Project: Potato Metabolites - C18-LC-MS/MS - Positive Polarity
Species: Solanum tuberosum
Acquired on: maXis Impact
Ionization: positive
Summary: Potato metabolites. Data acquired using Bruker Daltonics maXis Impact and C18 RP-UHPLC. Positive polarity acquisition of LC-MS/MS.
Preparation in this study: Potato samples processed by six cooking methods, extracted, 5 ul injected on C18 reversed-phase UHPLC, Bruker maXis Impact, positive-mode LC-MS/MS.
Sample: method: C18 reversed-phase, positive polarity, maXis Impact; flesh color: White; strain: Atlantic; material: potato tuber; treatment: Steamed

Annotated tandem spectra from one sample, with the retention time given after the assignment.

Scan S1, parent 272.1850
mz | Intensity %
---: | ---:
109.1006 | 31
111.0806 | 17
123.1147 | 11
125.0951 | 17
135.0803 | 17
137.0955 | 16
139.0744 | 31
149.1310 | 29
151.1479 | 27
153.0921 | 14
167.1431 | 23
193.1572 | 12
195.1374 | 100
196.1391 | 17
C14H26NO4+; most likely C14H22O4 as [M+NH4]+. No structure assigned. RT = 7.0 min.
Peaks:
  m/z 109.1006 C8H13+ (C6H13NO4 lost)
  m/z 111.0806 C7H11O+ (C7H15NO3 lost)
  m/z 125.0951 C8H13O+ (C6H13NO3 lost)
  m/z 135.0803 C9H11O+ (C5H15NO3 lost)
  m/z 137.0955 C9H13O+ (C5H13NO3 lost)
  m/z 139.0744 C8H11O2+ (C6H15NO2 lost)
  m/z 151.1479 C11H19+ (C3H7NO4 lost)
  m/z 167.1431 C11H19O+ (C3H7NO3 lost)
  m/z 195.1374 C12H19O2+ (C2H7NO2 lost)

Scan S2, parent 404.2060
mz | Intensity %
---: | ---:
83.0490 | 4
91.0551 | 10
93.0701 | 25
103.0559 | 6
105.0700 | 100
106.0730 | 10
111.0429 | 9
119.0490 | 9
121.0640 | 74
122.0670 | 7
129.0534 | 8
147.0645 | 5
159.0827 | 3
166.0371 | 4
C22H30NO6+; most likely C22H26O6 as [M+NH4]+. No structure assigned. RT = 7.3 min.
Structure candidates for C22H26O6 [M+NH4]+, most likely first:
  Cc1ccc(C2OC3COC(c4ccc(C)cc4)OC3C(C(O)CO)O2)cc1: 0.47
  Cc1ccc(C2OCC(C(O)C(O)C3COC(c4ccc(C)cc4)O3)O2)cc1: 0.09
  Cc1ccccc1C1OC2COC(c3ccccc3C)OC2C(C(O)CO)O1: 0.04
  Cc1ccc(C2OCC(C3OC(c4ccc(C)cc4)OC3C(O)CO)O2)cc1: 0.03
  other: 0.37
Peaks:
  m/z 83.0490 C5H7O+
  m/z 93.0701 C7H9+
  m/z 105.0700 C8H9+
  m/z 111.0429 C6H7O2+
  m/z 119.0490 C8H7O+
  m/z 121.0640 C8H9O+
  m/z 129.0534 C6H9O3+
  m/z 147.0645 C6H11O4+

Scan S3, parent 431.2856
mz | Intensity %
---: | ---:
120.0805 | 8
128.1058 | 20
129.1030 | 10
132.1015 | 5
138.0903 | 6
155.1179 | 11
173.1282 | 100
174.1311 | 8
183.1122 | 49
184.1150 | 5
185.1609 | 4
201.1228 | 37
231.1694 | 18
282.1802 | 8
C20H39N4O6+; most likely C20H38N4O6 as [M+H]+. No structure assigned. RT = 4.7 min.
Peaks:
  m/z 132.1015 C6H14NO2+
  m/z 138.0903 C8H12NO+
  m/z 155.1179 C8H15N2O+
  m/z 173.1282 C8H17N2O2+
  m/z 183.1122 C9H15N2O2+
  m/z 201.1228 C9H17N2O3+
  m/z 231.1694 C11H23N2O3+
  m/z 282.1802 C14H24N3O3+ (C6H15NO3 lost)

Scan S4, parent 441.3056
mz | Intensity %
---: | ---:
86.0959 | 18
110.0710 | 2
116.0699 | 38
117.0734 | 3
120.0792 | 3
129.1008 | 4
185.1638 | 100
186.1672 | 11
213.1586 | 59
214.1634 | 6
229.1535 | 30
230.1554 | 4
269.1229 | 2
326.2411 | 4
C22H41N4O5+; most likely C22H40N4O5 as [M+H]+. No structure assigned. RT = 5.2 min.
Peaks:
  m/z 86.0959 C5H12N+
  m/z 116.0699 C5H10NO2+
  m/z 185.1638 C10H21N2O+
  m/z 213.1586 C11H21N2O2+
  m/z 229.1535 C11H21N2O3+

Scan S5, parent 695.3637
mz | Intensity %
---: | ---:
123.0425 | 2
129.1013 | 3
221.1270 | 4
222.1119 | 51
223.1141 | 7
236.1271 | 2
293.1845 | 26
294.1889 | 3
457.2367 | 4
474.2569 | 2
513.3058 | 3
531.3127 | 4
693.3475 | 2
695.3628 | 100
C37H51N4O9+; most likely C37H50N4O9 as [M+H]+. No structure assigned. RT = 4.9 min.
Structure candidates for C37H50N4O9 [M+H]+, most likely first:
  NCCCN(CCCCN(CCCNC(=O)CCc1ccc(O)c(O)c1)C(=O)CCc1ccc(O)c(O)c1)C(=O)CCc1ccc(O)c(O)c1: 0.19
  O=C(CCc1ccc(O)c(O)c1)NCCCNCCCCN(CCCNC(=O)CCc1ccc(O)c(O)c1)C(=O)CCc1ccc(O)c(O)c1 (in silico): 0.19
  other: 0.62
Peaks:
  m/z 222.1119 C12H16NO3+
  m/z 236.1271 C13H18NO3+
  m/z 293.1845 C16H25N2O3+
  m/z 457.2367 C30H33O4+
  m/z 531.3127 C35H39N4O+ (C2H12O8 lost)
  m/z 695.3628 precursor

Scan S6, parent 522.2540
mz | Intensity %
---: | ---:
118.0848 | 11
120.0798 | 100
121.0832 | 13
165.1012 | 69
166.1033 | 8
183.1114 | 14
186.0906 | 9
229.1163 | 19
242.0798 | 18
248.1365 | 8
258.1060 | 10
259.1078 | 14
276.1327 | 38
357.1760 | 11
C24H36N5O8+; most likely C24H35N5O8 as [M+H]+. No structure assigned. RT = 4.4 min.
Structure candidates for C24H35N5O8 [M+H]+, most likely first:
  CC(C)C(NC(=O)C(CCC(=O)O)NC(=O)C(CCC(N)=O)NC(=O)C(N)Cc1ccccc1)C(=O)O (in silico): 0.21
  other: 0.79
Peaks:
  m/z 165.1012 C9H13N2O+
  m/z 183.1114 C7H13N5O+•
  m/z 186.0906 C12H12NO+
  m/z 229.1163 C8H15N5O3+•
  m/z 242.0798 C14H12NO3+
  m/z 259.1078 C14H15N2O3+
  m/z 276.1327 C14H18N3O3+
  m/z 357.1760 C15H25N4O6+ (C9H11NO2 lost)

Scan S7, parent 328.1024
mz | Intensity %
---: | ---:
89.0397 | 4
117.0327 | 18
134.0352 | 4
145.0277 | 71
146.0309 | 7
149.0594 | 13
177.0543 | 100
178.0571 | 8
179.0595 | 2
[M+NH4]+, C14H14O8, COc1cc(C=CC(=O)OC(CC(=O)O)C(=O)O)ccc1O, feruloyl malate [level 2]. RT = 5.1 min.
Peaks:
  m/z 117.0327 C8H5O+
  m/z 145.0277 C9H5O2+ (C5H13NO6 lost)
  m/z 149.0594 C9H9O2+ (C5H9NO6 lost)
  m/z 177.0543 C10H9O3+ feruloyl acylium

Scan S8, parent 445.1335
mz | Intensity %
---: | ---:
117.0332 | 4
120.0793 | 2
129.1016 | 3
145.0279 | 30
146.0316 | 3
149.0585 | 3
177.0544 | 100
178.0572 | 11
C19H25O12+; most likely C19H24O12 as [M+H]+. No structure assigned. Likely class: Organooxygen compounds. RT = 4.8 min.
Peaks:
  m/z 117.0332 C8H5O+
  m/z 145.0279 C9H5O2+
  m/z 177.0544 C10H9O3+

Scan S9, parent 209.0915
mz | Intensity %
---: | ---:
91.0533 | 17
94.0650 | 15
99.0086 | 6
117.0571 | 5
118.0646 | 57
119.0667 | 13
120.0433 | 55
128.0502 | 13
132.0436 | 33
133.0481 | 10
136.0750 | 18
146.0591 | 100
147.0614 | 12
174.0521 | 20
C10H12N2O3, seen as [M+H]+. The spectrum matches Kynurenine, NC(CC(=O)c1ccccc1N)C(=O)O (MSI level 2). (Organooxygen compounds). RT = 1.2 min.
Peaks:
  m/z 91.0533 C7H7+ (C3H6N2O3 lost)
  m/z 94.0650 C6H8N+ (C4H5NO3 lost)
  m/z 118.0646 C8H8N+ (C2H5NO3 lost)
  m/z 120.0433 C7H6NO+ (C3H7NO2 lost)
  m/z 132.0436 C8H6NO+ (C2H7NO2 lost)
  m/z 136.0750 C8H10NO+ (C2H3NO2 lost)
  m/z 146.0591 C9H8NO+ (CH5NO2 lost)

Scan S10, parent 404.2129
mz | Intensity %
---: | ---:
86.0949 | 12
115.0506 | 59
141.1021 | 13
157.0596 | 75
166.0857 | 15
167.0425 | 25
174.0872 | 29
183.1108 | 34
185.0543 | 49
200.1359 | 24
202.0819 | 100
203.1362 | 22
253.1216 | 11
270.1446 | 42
C16H30N5O7+; most likely C16H29N5O7 as [M+H]+. No structure assigned. RT = 3.1 min.
Structure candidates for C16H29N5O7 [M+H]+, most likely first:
  CC(C)CC(NC(=O)C(CC(N)=O)NC(=O)C(N)CO)C(=O)NC(C)C(=O)O (in silico): 0.12
  CCC(C)C(NC(=O)C(CC(N)=O)NC(=O)C(N)CO)C(=O)NC(C)C(=O)O (in silico): 0.04
  other: 0.84
Peaks:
  m/z 115.0506 C4H7N2O2+
  m/z 141.1021 C7H13N2O+
  m/z 157.0596 C6H9N2O3+
  m/z 166.0857 C9H12NO2+
  m/z 174.0872 C6H12N3O3+
  m/z 183.1108 C7H13N5O+•
  m/z 202.0819 C7H12N3O4+
  m/z 253.1216 C15H15N3O+•
  m/z 270.1446 C12H20N3O4+ (C4H10N2O3 lost)

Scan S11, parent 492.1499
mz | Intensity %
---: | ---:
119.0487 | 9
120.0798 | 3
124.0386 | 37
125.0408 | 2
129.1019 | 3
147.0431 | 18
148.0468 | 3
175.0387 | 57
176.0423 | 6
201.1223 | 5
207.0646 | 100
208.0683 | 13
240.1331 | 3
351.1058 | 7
C23H26NO11+; most likely C23H25NO11 as [M+H]+. No structure assigned. Likely class: Cinnamic acids and derivatives. RT = 4.6 min.
Structure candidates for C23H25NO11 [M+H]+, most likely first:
  COc1cc(C=CC(=O)OCC2OC(OC(=O)c3cccnc3)C(O)C(O)C2O)cc(OC)c1O (in silico): 0.22
  other: 0.78
Peaks:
  m/z 119.0487 C8H7O+
  m/z 124.0386 C6H6NO2+
  m/z 147.0431 C9H7O2+
  m/z 175.0387 C10H7O3+
  m/z 207.0646 C11H11O4+
  m/z 351.1058 C17H19O8+ (C6H7NO3 lost)

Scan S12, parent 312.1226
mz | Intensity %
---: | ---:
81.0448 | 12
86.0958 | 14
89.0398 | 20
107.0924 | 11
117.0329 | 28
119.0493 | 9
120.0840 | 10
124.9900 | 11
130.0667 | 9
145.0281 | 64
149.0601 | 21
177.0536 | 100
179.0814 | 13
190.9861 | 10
Ion formula C18H18NO4+; adduct and structure open. RT = 5.2 min.
Peaks:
  m/z 117.0329 C8H5O+ (C10H13NO3 lost)
  m/z 119.0493 C8H7O+ (C10H11NO3 lost)
  m/z 145.0281 C9H5O2+ (C9H13NO2 lost)
  m/z 149.0601 C9H9O2+ (C9H9NO2 lost)
  m/z 177.0536 C10H9O3+ (C8H9NO lost)

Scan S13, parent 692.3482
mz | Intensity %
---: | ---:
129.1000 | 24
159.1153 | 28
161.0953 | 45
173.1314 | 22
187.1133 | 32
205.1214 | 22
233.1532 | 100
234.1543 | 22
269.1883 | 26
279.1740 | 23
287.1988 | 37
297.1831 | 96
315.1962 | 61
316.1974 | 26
C32H54NO15+; most likely C32H50O15 as [M+NH4]+. No structure assigned. Likely class: Prenol lipids. RT = 6.0 min.
Peaks:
  m/z 161.0953 C11H13O+
  m/z 173.1314 C13H17+
  m/z 205.1214 C13H17O2+
  m/z 233.1532 C15H21O2+
  m/z 269.1883 C19H25O+
  m/z 279.1740 C20H23O+
  m/z 287.1988 C19H27O2+
  m/z 297.1831 C20H25O2+
  m/z 315.1962 C20H27O3+

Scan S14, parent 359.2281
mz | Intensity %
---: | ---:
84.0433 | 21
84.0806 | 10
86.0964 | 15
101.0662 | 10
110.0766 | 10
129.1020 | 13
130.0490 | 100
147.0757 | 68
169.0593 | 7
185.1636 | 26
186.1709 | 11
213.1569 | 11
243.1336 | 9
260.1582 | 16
C16H31N4O5+; most likely C16H30N4O5 as [M+H]+. No structure assigned. Likely class: Polypeptides. RT = 3.5 min.
Structure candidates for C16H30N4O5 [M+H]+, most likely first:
  Val-Leu-Gln, CC(C)CC(NC(=O)C(N)C(C)C)C(=O)NC(CCC(N)=O)C(=O)O: 0.30
  Val-Ile-Gln, CCC(C)C(NC(=O)C(N)C(C)C)C(=O)NC(CCC(N)=O)C(=O)O: 0.11
  other: 0.59
Peaks:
  m/z 84.0806 C5H10N+
  m/z 86.0964 C5H12N+
  m/z 130.0490 C5H8NO3+
  m/z 147.0757 C5H11N2O3+
  m/z 185.1636 C10H21N2O+ (C6H10N2O4 lost)
  m/z 243.1336 C11H19N2O4+ (C5H12N2O lost)

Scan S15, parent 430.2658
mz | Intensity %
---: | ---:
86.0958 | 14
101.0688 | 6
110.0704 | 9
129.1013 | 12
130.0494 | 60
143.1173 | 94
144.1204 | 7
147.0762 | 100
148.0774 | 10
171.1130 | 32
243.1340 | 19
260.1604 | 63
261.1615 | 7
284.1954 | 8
C19H36N5O6+; most likely C19H35N5O6 as [M+H]+. No structure assigned. Likely class: Polypeptides. RT = 4.0 min.
Structure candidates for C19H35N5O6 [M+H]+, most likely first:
  CC(C)CC(NC(=O)C(NC(=O)C(C)N)C(C)C)C(=O)NC(CCC(N)=O)C(=O)O (in silico): 0.09
  CCC(C)C(NC(=O)C(NC(=O)C(C)N)C(C)C)C(=O)NC(CCC(N)=O)C(=O)O (in silico): 0.03
  other: 0.88
Peaks:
  m/z 86.0958 C5H12N+
  m/z 110.0704 C5H8N3+
  m/z 130.0494 C5H8NO3+
  m/z 143.1173 C7H15N2O+
  m/z 147.0762 C5H11N2O3+
  m/z 171.1130 C8H15N2O2+
  m/z 243.1340 C11H19N2O4+ (C8H17N3O2 lost)
  m/z 260.1604 C11H22N3O4+ (C8H14N2O2 lost)
  m/z 284.1954 C14H26N3O3+ (C5H10N2O3 lost)

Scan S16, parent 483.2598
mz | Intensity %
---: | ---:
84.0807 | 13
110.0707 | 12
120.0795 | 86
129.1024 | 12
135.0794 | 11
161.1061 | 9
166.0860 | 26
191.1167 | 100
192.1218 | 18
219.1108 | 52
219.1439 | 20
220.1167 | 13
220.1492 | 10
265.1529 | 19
C26H35N4O5+; most likely C26H34N4O5 as [M+H]+. No structure assigned. RT = 5.5 min.
Structure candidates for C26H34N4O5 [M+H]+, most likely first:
  CC(N)C(=O)NC(Cc1ccccc1)C(=O)NC(C(=O)NC(Cc1ccccc1)C(=O)O)C(C)C (in silico): 0.12
  CC(NC(=O)C(N)Cc1ccccc1)C(=O)NC(C(=O)NC(Cc1ccccc1)C(=O)O)C(C)C (in silico): 0.06
  other: 0.82
Peaks:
  m/z 84.0807 C5H10N+
  m/z 110.0707 C5H8N3+
  m/z 135.0794 C9H11O+
  m/z 161.1061 C10H13N2+
  m/z 166.0860 C9H12NO2+
  m/z 191.1167 C11H15N2O+
  m/z 219.1439 C8H19N4O3+

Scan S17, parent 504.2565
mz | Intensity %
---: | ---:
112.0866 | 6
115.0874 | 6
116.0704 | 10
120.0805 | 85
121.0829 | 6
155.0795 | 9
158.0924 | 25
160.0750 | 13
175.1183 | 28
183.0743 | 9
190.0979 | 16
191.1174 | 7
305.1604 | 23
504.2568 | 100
C23H34N7O6+; most likely C23H33N7O6 as [M+H]+. No structure assigned. RT = 4.3 min.
Structure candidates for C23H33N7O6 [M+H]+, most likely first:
  CC(NC(=O)C1CCC(=O)N1)C(=O)NC(Cc1ccccc1)C(=O)NC(CCCNC(=N)N)C(=O)O (in silico): 0.22
  other: 0.78
Peaks:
  m/z 112.0866 C5H10N3+
  m/z 116.0704 C5H10NO2+
  m/z 155.0795 C5H9N5O+•
  m/z 158.0924 C6H12N3O2+
  m/z 160.0750 C10H10NO+
  m/z 175.1183 C6H15N4O2+
  m/z 190.0979 C10H12N3O+
  m/z 191.1174 C11H15N2O+
  m/z 305.1604 C15H21N4O3+ (C8H13N3O3 lost)
  m/z 504.2568 precursor

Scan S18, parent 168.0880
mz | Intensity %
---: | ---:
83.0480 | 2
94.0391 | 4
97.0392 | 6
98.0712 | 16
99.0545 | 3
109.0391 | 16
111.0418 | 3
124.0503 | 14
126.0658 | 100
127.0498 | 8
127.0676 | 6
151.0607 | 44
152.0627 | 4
C6H10N5O+; most likely C6H9N5O as [M+H]+. No structure assigned. Likely class: Diazines. RT = 1.1 min.
Peaks:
  m/z 97.0392 C4H5N2O+ (C2H5N3 lost)
  m/z 98.0712 C4H8N3+ (C2H2N2O lost)
  m/z 109.0391 C5H5N2O+ (CH5N3 lost)
  m/z 124.0503 C5H6N3O+ (CH4N2 lost)
  m/z 126.0658 C5H8N3O+ (CH2N2 lost)
  m/z 151.0607 C6H7N4O+ (NH3 lost)

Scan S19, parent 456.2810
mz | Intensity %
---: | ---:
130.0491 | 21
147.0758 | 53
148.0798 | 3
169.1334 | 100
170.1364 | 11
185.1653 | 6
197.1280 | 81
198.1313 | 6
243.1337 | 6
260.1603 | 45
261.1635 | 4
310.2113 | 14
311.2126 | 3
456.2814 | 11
C21H38N5O6+; most likely C21H37N5O6 as [M+H]+. No structure assigned. Likely class: Polypeptides. RT = 4.2 min.
Structure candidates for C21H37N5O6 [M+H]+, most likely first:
  CC(C)CC(NC(=O)C(NC(=O)C1CCCN1)C(C)C)C(=O)NC(CCC(N)=O)C(=O)O (in silico): 0.14
  CCC(C)C(NC(=O)C(NC(=O)C1CCCN1)C(C)C)C(=O)NC(CCC(N)=O)C(=O)O (in silico): 0.07
  other: 0.79
Peaks:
  m/z 130.0491 C5H8NO3+
  m/z 147.0758 C5H11N2O3+
  m/z 169.1334 C9H17N2O+
  m/z 185.1653 C10H21N2O+
  m/z 197.1280 C10H17N2O2+
  m/z 243.1337 C11H19N2O4+
  m/z 260.1603 C11H22N3O4+ (C10H16N2O2 lost)
  m/z 310.2113 C16H28N3O3+ (C5H10N2O3 lost)
  m/z 456.2814 precursor

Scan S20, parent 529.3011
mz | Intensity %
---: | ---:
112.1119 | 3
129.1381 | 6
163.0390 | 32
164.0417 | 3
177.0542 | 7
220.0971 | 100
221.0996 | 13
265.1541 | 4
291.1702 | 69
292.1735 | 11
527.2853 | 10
C28H41N4O6+; most likely C28H40N4O6 as [M+H]+. No structure assigned. RT = 4.2 min.
Structure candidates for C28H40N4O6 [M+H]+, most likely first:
  O=C(C=Cc1ccc(O)c(O)c1)NCCCNCCCCNCCCNC(=O)CCc1ccc(O)c(O)c1 (in silico): 0.11
  NCCCN(CCCCNCCCNC(=O)C=Cc1ccc(O)c(O)c1)C(=O)CCc1ccc(O)c(O)c1 (in silico): 0.08
  other: 0.81
Peaks:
  m/z 129.1381 C7H17N2+
  m/z 163.0390 C9H7O3+
  m/z 177.0542 C10H9O3+
  m/z 220.0971 C12H14NO3+
  m/z 291.1702 C16H23N2O3+

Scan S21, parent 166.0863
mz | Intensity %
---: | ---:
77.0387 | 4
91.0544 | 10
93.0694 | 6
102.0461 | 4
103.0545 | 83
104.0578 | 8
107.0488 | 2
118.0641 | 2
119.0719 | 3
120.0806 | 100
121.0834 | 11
Level 2: Phenylalanine | C9H11NO2 | [M+H]+ | NC(Cc1ccccc1)C(=O)O. Compound class: Organic acids and derivatives / Carboxylic acids and derivatives. RT = 1.3 min.
Peaks:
  m/z 91.0544 C7H7+ benzyl/tropylium
  m/z 93.0694 C7H9+ (C2H3NO2 lost)
  m/z 103.0545 C8H7+ (CH5NO2 lost)
  m/z 107.0488 C7H7O+ (C2H5NO lost)
  m/z 118.0641 C8H8N+ (CH4O2 lost)

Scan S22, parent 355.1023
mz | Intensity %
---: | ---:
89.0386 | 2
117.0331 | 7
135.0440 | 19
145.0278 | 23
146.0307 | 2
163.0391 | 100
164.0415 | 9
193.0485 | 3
C16H18O9, seen as [M+H]+. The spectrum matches Chlorogenic Acid, O=C(C=Cc1ccc(O)c(O)c1)OC1CC(O)(C(=O)O)CC(O)C1O (MSI level 2). Alternative with the same formula: Cryptochlorogenic acid (O=C(C=Cc1ccc(O)c(O)c1)OC1C(O)CC(O)(C(=O)O)CC1O). RT = 4.4 min.
Peaks:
  m/z 89.0386 C7H5+
  m/z 117.0331 C8H5O+
  m/z 135.0440 C8H7O2+
  m/z 145.0278 C9H5O2+
  m/z 163.0391 C9H7O3+ (C7H12O6 lost)

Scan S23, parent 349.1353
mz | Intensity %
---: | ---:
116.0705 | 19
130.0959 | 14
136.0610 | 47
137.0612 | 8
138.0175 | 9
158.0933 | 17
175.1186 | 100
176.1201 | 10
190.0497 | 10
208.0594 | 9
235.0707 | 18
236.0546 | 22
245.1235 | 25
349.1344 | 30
C12H21N4O8+; most likely C12H20N4O8 as [M+H]+. No structure assigned. RT = 0.5 min.
Structure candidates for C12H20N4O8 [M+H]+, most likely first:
  N=C(N)NCCCC(NC(=O)C(O)(CC(=O)O)CC(=O)O)C(=O)O: 0.26
  N2-(2-Carboxymethyl-2-hydroxysuccinoyl)arginine, COC(=O)C(O)(CC(=O)O)C(=O)NC(CCCNC(=N)N)C(=O)O: 0.06
  other: 0.68
Peaks:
  m/z 116.0705 C5H10NO2+
  m/z 136.0610 C4H10NO4+
  m/z 138.0175 C6H4NO3+
  m/z 175.1186 C6H15N4O2+ (C6H6O6 lost)
  m/z 190.0497 C10H8NO3+ (C2H13N3O5 lost)
  m/z 208.0594 C10H10NO4+ (C2H11N3O4 lost)
  m/z 235.0707 C11H11N2O4+ (CH10N2O4 lost)
  m/z 236.0546 C11H10NO5+ (CH11N3O3 lost)
  m/z 245.1235 C9H17N4O4+ (C3H4O4 lost)
  m/z 349.1344 precursor

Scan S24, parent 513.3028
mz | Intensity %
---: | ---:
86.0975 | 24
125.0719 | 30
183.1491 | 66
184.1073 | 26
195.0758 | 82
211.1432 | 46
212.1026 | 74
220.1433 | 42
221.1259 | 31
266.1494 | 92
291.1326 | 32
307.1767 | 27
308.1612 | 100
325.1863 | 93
C23H41N6O7+; most likely C23H40N6O7 as [M+H]+. No structure assigned. Likely class: Polypeptides. RT = 4.7 min.
Peaks:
  m/z 183.1491 C10H19N2O+
  m/z 184.1073 C8H14N3O2+
  m/z 195.0758 C9H11N2O3+
  m/z 211.1432 C11H19N2O2+
  m/z 212.1026 C9H14N3O3+
  m/z 220.1433 C12H18N3O+
  m/z 266.1494 C13H20N3O3+
  m/z 291.1326 C15H19N2O4+
  m/z 307.1767 C15H23N4O3+
  m/z 325.1863 C15H25N4O4+ (C8H16N2O3 lost)

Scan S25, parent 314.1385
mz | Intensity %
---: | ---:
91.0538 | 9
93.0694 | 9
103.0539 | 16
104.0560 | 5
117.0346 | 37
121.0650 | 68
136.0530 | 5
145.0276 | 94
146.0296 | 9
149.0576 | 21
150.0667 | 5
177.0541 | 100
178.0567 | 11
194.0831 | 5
[M+H]+ of feruloyltyramine (C18H19NO4); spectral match. C(Cc1ccc(O)cc1)NC(=O)C=Cc1ccc(O)c(OC)c1. Belongs to Phenols. RT = 5.8 min.
Peaks:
  m/z 91.0538 C7H7+ benzyl/tropylium
  m/z 93.0694 C7H9+
  m/z 103.0539 C8H7+
  m/z 121.0650 C8H9O+ (C10H11NO3 lost)
  m/z 145.0276 C9H5O2+ (C9H15NO2 lost)
  m/z 177.0541 C10H9O3+ feruloyl acylium

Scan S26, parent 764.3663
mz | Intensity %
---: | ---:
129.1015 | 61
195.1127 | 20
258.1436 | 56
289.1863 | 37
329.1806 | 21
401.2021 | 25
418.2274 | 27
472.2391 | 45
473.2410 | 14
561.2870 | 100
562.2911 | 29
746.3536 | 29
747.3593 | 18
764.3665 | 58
C31H54N7O15+; most likely C31H53N7O15 as [M+H]+. No structure assigned. RT = 3.8 min.
Structure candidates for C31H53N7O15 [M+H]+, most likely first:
  CC(=O)NC1C(O)OC(CO)C(O)C1OC(C)C(=O)NC(C)C(=O)NC(CCC(=O)NC(CCCCN)C(=O)NC(C)C(=O)NC(C)C(=O)O)C(=O)O: 0.52
  other: 0.48
Peaks:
  m/z 195.1127 C10H15N2O2+
  m/z 258.1436 C11H20N3O4+
  m/z 289.1863 C12H25N4O4+
  m/z 561.2870 C23H41N6O10+
  m/z 746.3536 C31H52N7O14+ (H2O lost)
  m/z 764.3665 precursor

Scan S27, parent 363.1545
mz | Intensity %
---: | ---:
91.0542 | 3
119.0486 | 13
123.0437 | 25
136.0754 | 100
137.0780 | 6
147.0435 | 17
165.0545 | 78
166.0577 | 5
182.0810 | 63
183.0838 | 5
Ion formula C18H23N2O6+; adduct and structure open. Likely class: Carboxylic acids and derivatives. RT = 0.6 min.
Peaks:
  m/z 119.0486 C8H7O+
  m/z 123.0437 C7H7O2+
  m/z 136.0754 C8H10NO+
  m/z 147.0435 C9H7O2+
  m/z 165.0545 C9H9O3+ (C9H14N2O3 lost)
  m/z 182.0810 C9H12NO3+ (C9H11NO3 lost)

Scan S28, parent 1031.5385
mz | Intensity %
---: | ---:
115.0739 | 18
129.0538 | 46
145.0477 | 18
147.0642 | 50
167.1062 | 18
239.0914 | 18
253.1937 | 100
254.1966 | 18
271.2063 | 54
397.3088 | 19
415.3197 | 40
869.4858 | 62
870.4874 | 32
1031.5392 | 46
Ion formula C51H83O21+; adduct and structure open. Likely class: Steroids and steroid derivatives. RT = 5.9 min.
Peaks:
  m/z 129.0538 C6H9O3+
  m/z 147.0642 C6H11O4+
  m/z 167.1062 C10H15O2+
  m/z 239.0914 C12H15O5+
  m/z 253.1937 C19H25+
  m/z 271.2063 C19H27O+
  m/z 397.3088 C27H41O2+
  m/z 415.3197 C27H43O3+
  m/z 869.4858 C45H73O16+ (C6H10O5 lost)
  m/z 1031.5392 precursor

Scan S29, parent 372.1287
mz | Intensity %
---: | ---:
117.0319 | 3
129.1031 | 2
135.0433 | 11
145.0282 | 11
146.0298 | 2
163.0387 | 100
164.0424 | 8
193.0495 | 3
C16H22NO9+; most likely C16H18O9 as [M+NH4]+. No structure assigned. Likely class: Cinnamic acids and derivatives. RT = 4.4 min.
Peaks:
  m/z 135.0433 C8H7O2+
  m/z 145.0282 C9H5O2+
  m/z 163.0387 C9H7O3+

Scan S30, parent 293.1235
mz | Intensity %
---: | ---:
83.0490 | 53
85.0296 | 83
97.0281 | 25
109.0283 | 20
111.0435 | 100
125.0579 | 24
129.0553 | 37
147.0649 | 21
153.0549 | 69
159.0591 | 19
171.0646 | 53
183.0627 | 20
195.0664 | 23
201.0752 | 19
Ion formula C12H21O8+; adduct and structure open. RT = 5.8 min.
Peaks:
  m/z 83.0490 C5H7O+
  m/z 97.0281 C5H5O2+ (C7H16O6 lost)
  m/z 109.0283 C6H5O2+ (C6H16O6 lost)
  m/z 111.0435 C6H7O2+ (C6H14O6 lost)
  m/z 129.0553 C6H9O3+ (C6H12O5 lost)
  m/z 147.0649 C6H11O4+ (C6H10O4 lost)
  m/z 153.0549 C8H9O3+ (C4H12O5 lost)
  m/z 171.0646 C8H11O4+ (C4H10O4 lost)
  m/z 201.0752 C9H13O5+ (C3H8O3 lost)
